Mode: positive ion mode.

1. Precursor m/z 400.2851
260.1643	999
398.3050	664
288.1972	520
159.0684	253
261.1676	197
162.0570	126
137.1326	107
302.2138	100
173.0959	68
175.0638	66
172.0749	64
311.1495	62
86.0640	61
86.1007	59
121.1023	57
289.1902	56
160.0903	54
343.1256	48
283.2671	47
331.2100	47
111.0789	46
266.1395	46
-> Unassigned. RT 541 s.

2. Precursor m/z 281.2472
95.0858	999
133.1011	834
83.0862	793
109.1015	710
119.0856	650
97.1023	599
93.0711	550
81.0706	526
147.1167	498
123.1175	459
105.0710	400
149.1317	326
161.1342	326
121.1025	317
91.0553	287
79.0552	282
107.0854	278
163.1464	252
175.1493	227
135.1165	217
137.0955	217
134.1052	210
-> The ion is C18H33O2+. Likely class: Fatty Acyls. RT 513 s.
Peaks:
79.0552: C6H7+
81.0706: C6H9+
83.0862: C6H11+
95.0858: C7H11+
107.0854: C8H11+
109.1015: C8H13+
119.0856: C9H11+
123.1175: C9H15+
133.1011: C10H13+
135.1165: C10H15+
137.0955: C9H13O+
147.1167: C11H15+
149.1317: C11H17+

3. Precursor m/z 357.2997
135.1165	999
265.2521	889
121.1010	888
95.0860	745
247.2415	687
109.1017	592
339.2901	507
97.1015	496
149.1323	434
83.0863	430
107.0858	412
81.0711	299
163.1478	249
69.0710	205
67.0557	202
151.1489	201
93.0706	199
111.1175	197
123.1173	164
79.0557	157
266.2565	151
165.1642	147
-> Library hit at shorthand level: MG 18:1 | C21H40O4 | [M+H]+. Double-bond position and branching are not determined. Belongs to monoacylglycerol. RT 511 s.
Peaks:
83.0863: C6H11+
93.0706: C7H9+
95.0860: C7H11+
97.1015: C7H13+
107.0858: C8H11+
109.1017: C8H13+
111.1175: C8H15+
121.1010: C9H13+
123.1173: C9H15+
135.1165: C10H15+
149.1323: C11H17+
151.1489: C11H19+
163.1478: C12H19+
165.1642: C12H21+
247.2415: C18H31+
265.2521: C18H33O+
339.2901: C21H39O3+

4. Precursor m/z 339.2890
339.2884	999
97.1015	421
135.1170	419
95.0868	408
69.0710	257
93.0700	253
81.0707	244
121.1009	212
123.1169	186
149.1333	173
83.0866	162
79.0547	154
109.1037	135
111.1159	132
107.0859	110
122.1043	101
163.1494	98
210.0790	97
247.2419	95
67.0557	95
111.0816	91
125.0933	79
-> The ion is C21H39O3+. RT 513 s.
Peaks:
79.0547: C6H7+
81.0707: C6H9+
93.0700: C7H9+
97.1015: C7H13+
107.0859: C8H11+
111.1159: C8H15+
121.1009: C9H13+
123.1169: C9H15+
135.1170: C10H15+
149.1333: C11H17+
247.2419: C18H31+
339.2884: C21H39O3+ (precursor)

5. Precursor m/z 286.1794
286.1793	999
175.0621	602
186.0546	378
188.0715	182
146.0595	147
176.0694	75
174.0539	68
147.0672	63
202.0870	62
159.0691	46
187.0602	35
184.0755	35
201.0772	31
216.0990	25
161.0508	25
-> Likely formula C18H23NO2 ([M+H]+, ion C18H24NO2+). RT 558 s.
Possible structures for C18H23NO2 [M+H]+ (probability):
1-hydroxy-2-(non-1-en-1-yl)quinolin-4-one, CCCCCCCC=Cc1cc(=O)c2ccccc2n1O 30%
CCCCCCCC=Cc1[nH]c2ccccc2c(=O)c1O (in silico) 12%
other 58%
Peaks:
146.0595: C9H8NO+
147.0672: C9H9NO+•
175.0621: C10H9NO2+•
184.0755: C12H10NO+
186.0546: C11H8NO2+
188.0715: C11H10NO2+
202.0870: C12H12NO2+
286.1793: C18H24NO2+ (precursor)

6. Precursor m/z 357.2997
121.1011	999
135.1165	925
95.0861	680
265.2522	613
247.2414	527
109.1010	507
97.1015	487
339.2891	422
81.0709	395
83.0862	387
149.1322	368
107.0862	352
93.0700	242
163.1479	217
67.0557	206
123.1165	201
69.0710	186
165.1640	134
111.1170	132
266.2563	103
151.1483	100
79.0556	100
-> Lipid MG 18:1 (C21H40O4, [M+H]+), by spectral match. Compound class: monoacylglycerol. RT 514 s.
Peaks:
83.0862: C6H11+
93.0700: C7H9+
95.0861: C7H11+
97.1015: C7H13+
107.0862: C8H11+
109.1010: C8H13+
111.1170: C8H15+
121.1011: C9H13+
123.1165: C9H15+
135.1165: C10H15+
149.1322: C11H17+
151.1483: C11H19+
163.1479: C12H19+
165.1640: C12H21+
247.2414: C18H31+
265.2522: C18H33O+
339.2891: C21H39O3+

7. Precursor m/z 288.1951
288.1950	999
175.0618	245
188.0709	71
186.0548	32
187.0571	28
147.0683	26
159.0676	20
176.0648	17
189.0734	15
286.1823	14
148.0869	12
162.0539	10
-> The ion is C18H26NO2+. RT 561 s.
Peaks:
147.0683: C9H9NO+•
175.0618: C10H9NO2+•
188.0709: C11H10NO2+
288.1950: C18H26NO2+ (precursor)

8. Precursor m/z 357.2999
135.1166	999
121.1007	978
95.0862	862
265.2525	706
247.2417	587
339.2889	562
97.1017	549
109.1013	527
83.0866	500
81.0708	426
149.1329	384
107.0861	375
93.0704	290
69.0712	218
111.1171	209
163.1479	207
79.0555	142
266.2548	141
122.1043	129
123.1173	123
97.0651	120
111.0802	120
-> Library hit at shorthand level: MG 18:1 | C21H40O4 | [M+H]+. Double-bond position and branching are not determined. (monoacylglycerol). RT 512 s.
Peaks:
81.0708: C6H9+
93.0704: C7H9+
95.0862: C7H11+
97.0651: C6H9O+
97.1017: C7H13+
107.0861: C8H11+
109.1013: C8H13+
111.0802: C7H11O+
111.1171: C8H15+
121.1007: C9H13+
123.1173: C9H15+
135.1166: C10H15+
149.1329: C11H17+
163.1479: C12H19+
247.2417: C18H31+
265.2525: C18H33O+
339.2889: C21H39O3+

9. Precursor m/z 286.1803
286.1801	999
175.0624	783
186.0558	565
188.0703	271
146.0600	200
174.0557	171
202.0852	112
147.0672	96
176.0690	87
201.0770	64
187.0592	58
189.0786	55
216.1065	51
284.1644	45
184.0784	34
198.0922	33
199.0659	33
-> Likely formula C18H23NO2 ([M+H]+, ion C18H24NO2+). RT 554 s.
Possible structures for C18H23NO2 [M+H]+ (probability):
1-hydroxy-2-(non-1-en-1-yl)quinolin-4-one, CCCCCCCC=Cc1cc(=O)c2ccccc2n1O 30%
CCCCCCCC=Cc1[nH]c2ccccc2c(=O)c1O (in silico) 12%
other 58%
Peaks:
146.0600: C9H8NO+
147.0672: C9H9NO+•
174.0557: C10H8NO2+
175.0624: C10H9NO2+•
186.0558: C11H8NO2+
188.0703: C11H10NO2+
198.0922: C13H12NO+
202.0852: C12H12NO2+
286.1801: C18H24NO2+ (precursor)

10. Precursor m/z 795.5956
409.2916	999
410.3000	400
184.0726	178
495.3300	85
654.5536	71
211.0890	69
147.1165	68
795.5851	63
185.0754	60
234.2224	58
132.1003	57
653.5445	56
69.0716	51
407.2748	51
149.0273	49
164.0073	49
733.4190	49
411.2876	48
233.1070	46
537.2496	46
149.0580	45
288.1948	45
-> Unassigned. RT 516 s.

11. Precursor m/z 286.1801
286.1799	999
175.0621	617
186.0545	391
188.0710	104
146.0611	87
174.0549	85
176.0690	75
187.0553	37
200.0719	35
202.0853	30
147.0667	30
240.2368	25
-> Likely formula C18H23NO2 ([M+H]+, ion C18H24NO2+). Likely class: Quinolines and derivatives. RT 591 s.
Possible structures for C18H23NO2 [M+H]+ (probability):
1-hydroxy-2-(non-1-en-1-yl)quinolin-4-one, CCCCCCCC=Cc1cc(=O)c2ccccc2n1O 30%
CCCCCCCC=Cc1[nH]c2ccccc2c(=O)c1O (in silico) 12%
other 58%
Peaks:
174.0549: C10H8NO2+
175.0621: C10H9NO2+•
186.0545: C11H8NO2+
188.0710: C11H10NO2+
202.0853: C12H12NO2+
286.1799: C18H24NO2+ (precursor)

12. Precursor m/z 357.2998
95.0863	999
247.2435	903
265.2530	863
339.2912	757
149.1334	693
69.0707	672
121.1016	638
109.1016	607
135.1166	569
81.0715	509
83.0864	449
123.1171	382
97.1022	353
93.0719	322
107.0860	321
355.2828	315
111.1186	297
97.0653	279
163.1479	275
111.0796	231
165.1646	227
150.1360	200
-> MG 18:1, C21H40O4, [M+H]+ (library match). (monoacylglycerol). RT 507 s.
Peaks:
83.0864: C6H11+
95.0863: C7H11+
97.0653: C6H9O+
107.0860: C8H11+
109.1016: C8H13+
111.0796: C7H11O+
121.1016: C9H13+
123.1171: C9H15+
135.1166: C10H15+
149.1334: C11H17+
163.1479: C12H19+
165.1646: C12H21+
265.2530: C18H33O+
339.2912: C21H39O3+

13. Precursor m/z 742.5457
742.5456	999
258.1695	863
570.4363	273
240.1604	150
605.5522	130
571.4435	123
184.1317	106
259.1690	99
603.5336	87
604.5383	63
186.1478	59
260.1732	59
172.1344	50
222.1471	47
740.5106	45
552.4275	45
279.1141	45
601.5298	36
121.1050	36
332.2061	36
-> Unassigned. RT 573 s.

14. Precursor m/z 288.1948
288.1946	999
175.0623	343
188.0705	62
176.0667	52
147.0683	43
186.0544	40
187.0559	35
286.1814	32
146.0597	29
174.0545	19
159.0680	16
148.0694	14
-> The ion is C18H26NO2+. Likely class: Quinolines and derivatives. RT 592 s.
Peaks:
146.0597: C9H8NO+
147.0683: C9H9NO+•
174.0545: C10H8NO2+
175.0623: C10H9NO2+•
188.0705: C11H10NO2+
288.1946: C18H26NO2+ (precursor)

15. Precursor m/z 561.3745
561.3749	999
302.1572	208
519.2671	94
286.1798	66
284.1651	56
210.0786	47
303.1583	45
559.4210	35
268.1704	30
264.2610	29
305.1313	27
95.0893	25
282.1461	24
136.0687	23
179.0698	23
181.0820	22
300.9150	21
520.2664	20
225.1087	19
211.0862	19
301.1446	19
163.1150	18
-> No annotation. RT 577 s.

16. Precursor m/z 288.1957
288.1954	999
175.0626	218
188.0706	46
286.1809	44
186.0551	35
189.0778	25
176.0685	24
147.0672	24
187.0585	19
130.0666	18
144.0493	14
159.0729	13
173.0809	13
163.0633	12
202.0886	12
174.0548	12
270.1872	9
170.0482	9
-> The ion is C18H26NO2+. Likely class: Quinolines and derivatives. RT 542 s.
Peaks:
147.0672: C9H9NO+•
174.0548: C10H8NO2+
175.0626: C10H9NO2+•
188.0706: C11H10NO2+
189.0778: C11H11NO2+•
288.1954: C18H26NO2+ (precursor)

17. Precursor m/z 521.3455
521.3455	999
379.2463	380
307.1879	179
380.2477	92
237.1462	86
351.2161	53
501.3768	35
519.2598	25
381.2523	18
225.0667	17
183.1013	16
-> Unassigned. RT 537 s.

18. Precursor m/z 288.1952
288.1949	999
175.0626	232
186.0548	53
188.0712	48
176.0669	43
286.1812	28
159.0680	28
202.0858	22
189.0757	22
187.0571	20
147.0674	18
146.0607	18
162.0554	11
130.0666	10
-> The ion is C18H26NO2+. RT 525 s.
Peaks:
146.0607: C9H8NO+
159.0680: C10H9NO+•
162.0554: C9H8NO2+
175.0626: C10H9NO2+•
188.0712: C11H10NO2+
202.0858: C12H12NO2+
288.1949: C18H26NO2+ (precursor)

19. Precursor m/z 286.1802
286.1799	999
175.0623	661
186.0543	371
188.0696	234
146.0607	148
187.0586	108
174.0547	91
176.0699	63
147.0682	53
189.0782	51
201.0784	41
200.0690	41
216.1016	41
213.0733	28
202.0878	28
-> Likely formula C18H23NO2 ([M+H]+, ion C18H24NO2+). RT 588 s.
Possible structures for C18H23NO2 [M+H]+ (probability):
1-hydroxy-2-(non-1-en-1-yl)quinolin-4-one, CCCCCCCC=Cc1cc(=O)c2ccccc2n1O 30%
CCCCCCCC=Cc1[nH]c2ccccc2c(=O)c1O (in silico) 12%
other 58%
Peaks:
146.0607: C9H8NO+
174.0547: C10H8NO2+
175.0623: C10H9NO2+•
176.0699: C10H10NO2+
186.0543: C11H8NO2+
188.0696: C11H10NO2+
216.1016: C13H14NO2+
286.1799: C18H24NO2+ (precursor)

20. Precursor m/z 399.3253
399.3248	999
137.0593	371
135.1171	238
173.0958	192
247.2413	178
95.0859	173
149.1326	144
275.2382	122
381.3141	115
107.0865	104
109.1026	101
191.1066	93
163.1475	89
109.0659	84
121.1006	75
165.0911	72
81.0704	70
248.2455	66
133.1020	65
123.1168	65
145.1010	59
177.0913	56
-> The ion is C27H43O2+. Likely class: Steroids and steroid derivatives. RT 581 s.
Possible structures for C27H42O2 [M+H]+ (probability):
CC(C)CCCC(C)C1CCC2C3CCC4=CC(=O)C(O)=CC4(C)C3CCC12C 9%
Cholest-4-ene-3,6-dione, (8x,9x,14x)-, CC(C)CCCC(C)C1CCC2C3CC(=O)C4=CC(=O)CCC4(C)C3CCC12C 5%
CC(CCCC(C)(C)O)C1CCC2C3CC=C4CC(=O)C=CC4(C)C3CCC12C 4%
CC(C)CCCC(C)C1CCC2C3CCC45OC4C(=O)C=CC5(C)C3CCC12C 4%
CC(C)CCCC(C)C1CCC2C3CCC4=CC(=O)CC(=O)C4(C)C3CCC12C (in silico) 3%
other 75%
Peaks:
81.0704: C6H9+
95.0859: C7H11+
107.0865: C8H11+
121.1006: C9H13+
123.1168: C9H15+
133.1020: C10H13+
135.1171: C10H15+
137.0593: C8H9O2+
145.1010: C11H13+
149.1326: C11H17+
163.1475: C12H19+
165.0911: C10H13O2+
173.0958: C12H13O+
177.0913: C11H13O2+
191.1066: C12H15O2+
247.2413: C18H31+
275.2382: C19H31O+
381.3141: C27H41O+
399.3248: C27H43O2+ (precursor)

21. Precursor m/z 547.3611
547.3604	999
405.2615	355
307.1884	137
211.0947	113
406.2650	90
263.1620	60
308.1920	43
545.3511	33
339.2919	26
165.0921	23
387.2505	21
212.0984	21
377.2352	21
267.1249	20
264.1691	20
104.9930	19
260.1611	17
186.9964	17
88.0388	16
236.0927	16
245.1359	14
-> Not annotated. RT 553 s.

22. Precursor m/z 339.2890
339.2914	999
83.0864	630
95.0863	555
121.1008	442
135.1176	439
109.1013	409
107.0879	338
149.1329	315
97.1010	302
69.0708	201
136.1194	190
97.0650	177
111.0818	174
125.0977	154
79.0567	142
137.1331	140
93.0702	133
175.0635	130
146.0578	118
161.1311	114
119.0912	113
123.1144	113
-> The ion is C21H39O3+. RT 514 s.
Peaks:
69.0708: C5H9+
83.0864: C6H11+
93.0702: C7H9+
95.0863: C7H11+
97.0650: C6H9O+
97.1010: C7H13+
109.1013: C8H13+
121.1008: C9H13+
135.1176: C10H15+
137.1331: C10H17+
149.1329: C11H17+
339.2914: C21H39O3+ (precursor)

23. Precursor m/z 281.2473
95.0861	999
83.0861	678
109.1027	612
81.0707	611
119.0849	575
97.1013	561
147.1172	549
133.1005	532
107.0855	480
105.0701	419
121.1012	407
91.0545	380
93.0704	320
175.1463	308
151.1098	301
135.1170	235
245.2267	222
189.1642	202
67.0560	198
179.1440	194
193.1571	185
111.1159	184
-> The ion is C18H33O2+. Likely class: Fatty Acyls. RT 511 s.
Peaks:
81.0707: C6H9+
83.0861: C6H11+
91.0545: C7H7+
93.0704: C7H9+
95.0861: C7H11+
97.1013: C7H13+
105.0701: C8H9+
107.0855: C8H11+
111.1159: C8H15+
119.0849: C9H11+
121.1012: C9H13+
133.1005: C10H13+
135.1170: C10H15+
147.1172: C11H15+
179.1440: C12H19O+
245.2267: C18H29+

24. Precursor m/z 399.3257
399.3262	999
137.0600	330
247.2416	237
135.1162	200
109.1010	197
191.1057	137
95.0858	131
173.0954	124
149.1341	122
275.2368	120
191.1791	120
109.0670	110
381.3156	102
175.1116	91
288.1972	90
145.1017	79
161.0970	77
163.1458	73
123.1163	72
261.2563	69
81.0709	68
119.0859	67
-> The ion is C27H43O2+. Likely class: Steroids and steroid derivatives. RT 579 s.
Possible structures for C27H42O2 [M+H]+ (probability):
CC(C)CCCC(C)C1CCC2C3CCC4=CC(=O)C(O)=CC4(C)C3CCC12C 9%
Cholest-4-ene-3,6-dione, (8x,9x,14x)-, CC(C)CCCC(C)C1CCC2C3CC(=O)C4=CC(=O)CCC4(C)C3CCC12C 5%
CC(CCCC(C)(C)O)C1CCC2C3CC=C4CC(=O)C=CC4(C)C3CCC12C 4%
CC(C)CCCC(C)C1CCC2C3CCC45OC4C(=O)C=CC5(C)C3CCC12C 4%
CC(C)CCCC(C)C1CCC2C3CCC4=CC(=O)CC(=O)C4(C)C3CCC12C (in silico) 3%
other 75%
Peaks:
95.0858: C7H11+
109.1010: C8H13+
119.0859: C9H11+
123.1163: C9H15+
135.1162: C10H15+
137.0600: C8H9O2+
145.1017: C11H13+
161.0970: C11H13O+
173.0954: C12H13O+
175.1116: C12H15O+
191.1057: C12H15O2+
191.1791: C14H23+
247.2416: C18H31+
261.2563: C19H33+
275.2368: C19H31O+
381.3156: C27H41O+
399.3262: C27H43O2+ (precursor)

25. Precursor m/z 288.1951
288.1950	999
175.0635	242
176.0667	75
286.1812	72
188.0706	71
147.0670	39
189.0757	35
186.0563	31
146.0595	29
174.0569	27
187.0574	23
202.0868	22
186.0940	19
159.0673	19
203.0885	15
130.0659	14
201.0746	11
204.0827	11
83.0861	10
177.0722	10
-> The ion is C18H26NO2+. Likely class: Quinolines and derivatives. RT 555 s.
Peaks:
83.0861: C6H11+
130.0659: C9H8N+
146.0595: C9H8NO+
147.0670: C9H9NO+•
175.0635: C10H9NO2+•
188.0706: C11H10NO2+
202.0868: C12H12NO2+
288.1950: C18H26NO2+ (precursor)

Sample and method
Organism or sample type: Pseudomonas aeruginosa
MS platform: impact
Preparation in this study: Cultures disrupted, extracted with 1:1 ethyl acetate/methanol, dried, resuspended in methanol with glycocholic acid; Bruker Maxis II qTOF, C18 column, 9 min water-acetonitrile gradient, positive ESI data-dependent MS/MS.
Run details: time: 72 h; medium: Romling artificial sputum medium; setting: static 24-well plate, 37 C; porcine gastric mucin % w/v: 0.5; strain: PAO1
Data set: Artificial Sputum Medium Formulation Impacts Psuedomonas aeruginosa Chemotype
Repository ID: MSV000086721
